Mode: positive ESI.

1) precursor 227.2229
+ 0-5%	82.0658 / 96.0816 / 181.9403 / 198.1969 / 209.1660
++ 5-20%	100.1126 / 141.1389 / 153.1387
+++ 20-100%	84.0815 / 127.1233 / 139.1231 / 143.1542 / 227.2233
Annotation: C12H27N4+; most likely C12H26N4 as [M+H]+. No structure assigned. It comes off at 77 s.
Possible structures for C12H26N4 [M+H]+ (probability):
1,5,9,13-tetrazacyclohexadec-13-ene, C1=NCCCNCCCNCCCNCC1 0.28
2-[4-(1,3-diazinan-2-yl)butyl]-1,3-diazinane, C1CNC(CCCCC2NCCCN2)NC1 0.06
1,4,8,11-tetrazabicyclo[6.6.2]hexadecane, C1CNCCN2CCCNCCN(C1)CC2 0.05
1-[4-(1,3-diazinan-2-yl)butyl]-1,3-diazinane, C1CNC(CCCCN2CCCNC2)NC1 0.03
not listed 0.58

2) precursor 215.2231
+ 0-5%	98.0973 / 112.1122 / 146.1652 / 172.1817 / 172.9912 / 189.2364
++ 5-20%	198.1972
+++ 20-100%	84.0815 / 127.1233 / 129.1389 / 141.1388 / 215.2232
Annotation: C11H27N4+; most likely C11H26N4 as [M+H]+. No structure assigned. Likely class: Organonitrogen compounds. It comes off at 79 s.
Possible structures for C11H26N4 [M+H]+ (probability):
C=NCCCNCCCCNCCCN 0.23
1,4,8,12-tetrazacyclopentadecane, C1CNCCCNCCNCCCNC1 0.06
1,4,7,11-tetrazacyclopentadecane, C1CCNCCNCCNCCCNC1 0.04
not listed 0.67

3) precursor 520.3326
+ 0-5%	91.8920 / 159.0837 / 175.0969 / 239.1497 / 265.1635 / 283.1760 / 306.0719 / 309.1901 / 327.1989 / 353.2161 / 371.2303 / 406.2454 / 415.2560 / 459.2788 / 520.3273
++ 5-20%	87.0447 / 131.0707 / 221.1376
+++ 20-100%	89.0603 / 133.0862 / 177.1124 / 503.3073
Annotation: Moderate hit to undecaethylene glycol, OCCOCCOCCOCCOCCOCCOCCOCCOCCOCCOCCO; C22H46O12 as [M+NH4]+. The formula is firmer than the structure. (Organic oxygen compounds / Organooxygen compounds). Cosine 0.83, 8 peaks. It comes off at 79 s.

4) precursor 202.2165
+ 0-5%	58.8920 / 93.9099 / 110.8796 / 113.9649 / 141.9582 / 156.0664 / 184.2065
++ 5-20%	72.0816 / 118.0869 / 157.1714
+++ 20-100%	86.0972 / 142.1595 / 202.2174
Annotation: Composition C12H28NO+; not identified further. It comes off at 99 s.

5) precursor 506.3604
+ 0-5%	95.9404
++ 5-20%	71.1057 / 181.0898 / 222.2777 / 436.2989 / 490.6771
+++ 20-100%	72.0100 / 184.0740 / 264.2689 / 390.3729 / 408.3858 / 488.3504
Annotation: Peaks explained: 488.3504 C26H51NO5P+, 436.2989 C25H43NO3P+, 408.3858 C26H50NO2+, 264.2689 C18H34N+. [M+H]+ of CerP 26:1;O2, C26H52NO6P. It comes off at 99 s.

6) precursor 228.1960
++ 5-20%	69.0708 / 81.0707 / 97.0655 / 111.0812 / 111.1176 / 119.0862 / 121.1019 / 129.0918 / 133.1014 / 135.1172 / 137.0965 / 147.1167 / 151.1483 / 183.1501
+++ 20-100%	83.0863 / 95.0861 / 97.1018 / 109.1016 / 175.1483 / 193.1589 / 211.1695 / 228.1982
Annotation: Composition C13H26NO2+; not identified further. Likely class: Fatty Acyls. It comes off at 113 s.

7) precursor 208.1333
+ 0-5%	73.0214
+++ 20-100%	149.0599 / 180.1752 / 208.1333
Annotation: Composition C12H18NO2+; not identified further. It comes off at 127 s.

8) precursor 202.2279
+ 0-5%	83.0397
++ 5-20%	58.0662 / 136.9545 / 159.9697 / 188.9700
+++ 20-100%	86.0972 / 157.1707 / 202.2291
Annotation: Main product ions: 157.1707 C9H21N2+, 86.0972 C5H12N+. Composition C11H28N3+; not identified further. Likely class: Organonitrogen compounds. It comes off at 148 s.
Possible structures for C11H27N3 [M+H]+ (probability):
2,6,10-Trimethyl-2,6,10-triazaundecane, CN(C)CCCN(C)CCCN(C)C 0.43
not listed 0.57

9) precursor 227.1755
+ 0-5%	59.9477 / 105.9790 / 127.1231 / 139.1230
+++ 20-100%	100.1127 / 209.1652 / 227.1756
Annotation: Fragment formulas: 209.1652 C12H21N2O+, 100.1127 C6H14N+. Composition C12H23N2O2+; not identified further. It comes off at 165 s.

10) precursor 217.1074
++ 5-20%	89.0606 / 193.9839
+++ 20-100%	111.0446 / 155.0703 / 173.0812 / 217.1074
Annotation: Composition C10H17O5+; not identified further. It comes off at 166 s.
Possible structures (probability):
bis(2-hydroxyethyl) hexanedioate, O=C(CCCCC(=O)OCCO)OCCO as [M+H-H2O]+ 0.14
Lactone G (AA-DEG), O=C1CCCCC(=O)OCCOCCO1 as [M+H]+ 0.14
6-[2-(2-hydroxyethoxy)ethoxy]-6-oxohexanoic acid, O=C(O)CCCCC(=O)OCCOCCO as [M+H-H2O]+ 0.10
not listed 0.62

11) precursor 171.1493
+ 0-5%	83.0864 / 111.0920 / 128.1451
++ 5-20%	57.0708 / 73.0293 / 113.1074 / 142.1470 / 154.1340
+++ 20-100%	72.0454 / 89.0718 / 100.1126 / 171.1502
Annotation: C9H19N2O+; most likely C9H18N2O as [M+H]+. No structure assigned. It comes off at 168 s.
Possible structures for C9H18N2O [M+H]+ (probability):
3-Cyclohexyl-1,1-dimethylurea, CN(C)C(=O)NC1CCCCC1 0.35
not listed 0.65

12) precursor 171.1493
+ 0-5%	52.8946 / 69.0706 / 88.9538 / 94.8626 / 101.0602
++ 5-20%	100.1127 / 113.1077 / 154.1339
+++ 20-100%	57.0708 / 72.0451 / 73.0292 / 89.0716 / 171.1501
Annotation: Peaks explained: 89.0716 C3H9N2O+, 72.0451 C3H6NO+, 57.0708 C4H9+. C9H19N2O+; most likely C9H18N2O as [M+H]+. No structure assigned. It comes off at 200 s.
Possible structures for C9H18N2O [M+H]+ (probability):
3-Cyclohexyl-1,1-dimethylurea, CN(C)C(=O)NC1CCCCC1 0.36
not listed 0.64

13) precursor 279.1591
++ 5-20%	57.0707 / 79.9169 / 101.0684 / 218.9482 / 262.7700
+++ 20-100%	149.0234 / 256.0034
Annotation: C16H23O4+; most likely C16H22O4 as [M+H]+. No structure assigned. Likely class: Benzene and substituted derivatives. It comes off at 260 s.
Possible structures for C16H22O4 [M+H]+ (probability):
Dibutyl phthalate, CCCCOC(=O)c1ccccc1C(=O)OCCCC 0.30
Diisobutyl phthalate, CC(C)COC(=O)c1ccccc1C(=O)OCC(C)C 0.16
MEHP, CCCCC(CC)COC(=O)c1ccccc1C(=O)O 0.04
not listed 0.50

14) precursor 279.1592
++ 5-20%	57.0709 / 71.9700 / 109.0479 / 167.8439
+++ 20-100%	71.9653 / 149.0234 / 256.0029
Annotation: C16H23O4+; most likely C16H22O4 as [M+H]+. No structure assigned. Likely class: Benzene and substituted derivatives. It comes off at 353 s.
Possible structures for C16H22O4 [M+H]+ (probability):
Dibutyl phthalate, CCCCOC(=O)c1ccccc1C(=O)OCCCC 0.47
Diisobutyl phthalate, CC(C)COC(=O)c1ccccc1C(=O)OCC(C)C 0.08
Octyl hydrogen phthalate, CCCCCCCCOC(=O)c1ccccc1C(=O)O 0.07
not listed 0.38

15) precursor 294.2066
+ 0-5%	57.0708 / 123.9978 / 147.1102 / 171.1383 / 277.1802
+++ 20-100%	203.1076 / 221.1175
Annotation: Composition C17H28NO3+; not identified further. It comes off at 469 s.

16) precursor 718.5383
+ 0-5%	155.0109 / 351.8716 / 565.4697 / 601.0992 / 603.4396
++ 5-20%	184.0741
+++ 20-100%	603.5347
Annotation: Composition C39H77NO8P+; not identified further. Likely class: Glycerophospholipids. It comes off at 494 s.

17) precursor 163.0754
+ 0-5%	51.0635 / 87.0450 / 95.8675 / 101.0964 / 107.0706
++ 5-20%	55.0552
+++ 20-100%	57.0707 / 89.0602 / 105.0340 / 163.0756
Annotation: Composition C10H11O2+; not identified further. It comes off at 496 s.
Possible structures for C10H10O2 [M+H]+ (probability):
Benzoylacetone, CC(=O)CC(=O)c1ccccc1 0.36
Allyl benzoate, C=CCOC(=O)c1ccccc1 0.10
not listed 0.54

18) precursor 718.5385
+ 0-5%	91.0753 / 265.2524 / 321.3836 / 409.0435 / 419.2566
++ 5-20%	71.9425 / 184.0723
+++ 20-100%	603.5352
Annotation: Composition C39H77NO8P+; not identified further. Likely class: Glycerophospholipids. It comes off at 515 s.

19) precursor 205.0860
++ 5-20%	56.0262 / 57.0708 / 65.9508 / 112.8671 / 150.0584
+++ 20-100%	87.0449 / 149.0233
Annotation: Fragment formulas: 149.0233 C8H5O3+, 87.0449 C4H7O2+. Composition C12H13O3+; not identified further. It comes off at 553 s.

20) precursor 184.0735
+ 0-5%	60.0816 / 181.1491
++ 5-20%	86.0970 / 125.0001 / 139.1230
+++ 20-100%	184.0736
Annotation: Composition C5H15NO4P+; not identified further. Likely class: Organic phosphoric acids and derivatives. May be an in-source fragment. It comes off at 586 s.

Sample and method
Species: Mus musculus
Mass spectrometer: Q Exactive
Preparation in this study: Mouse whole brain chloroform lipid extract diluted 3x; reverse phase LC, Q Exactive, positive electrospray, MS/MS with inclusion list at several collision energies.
Material: whole brain
Genotype: wild type
Extract: chloroform lipid extract, 3x diluted
Title: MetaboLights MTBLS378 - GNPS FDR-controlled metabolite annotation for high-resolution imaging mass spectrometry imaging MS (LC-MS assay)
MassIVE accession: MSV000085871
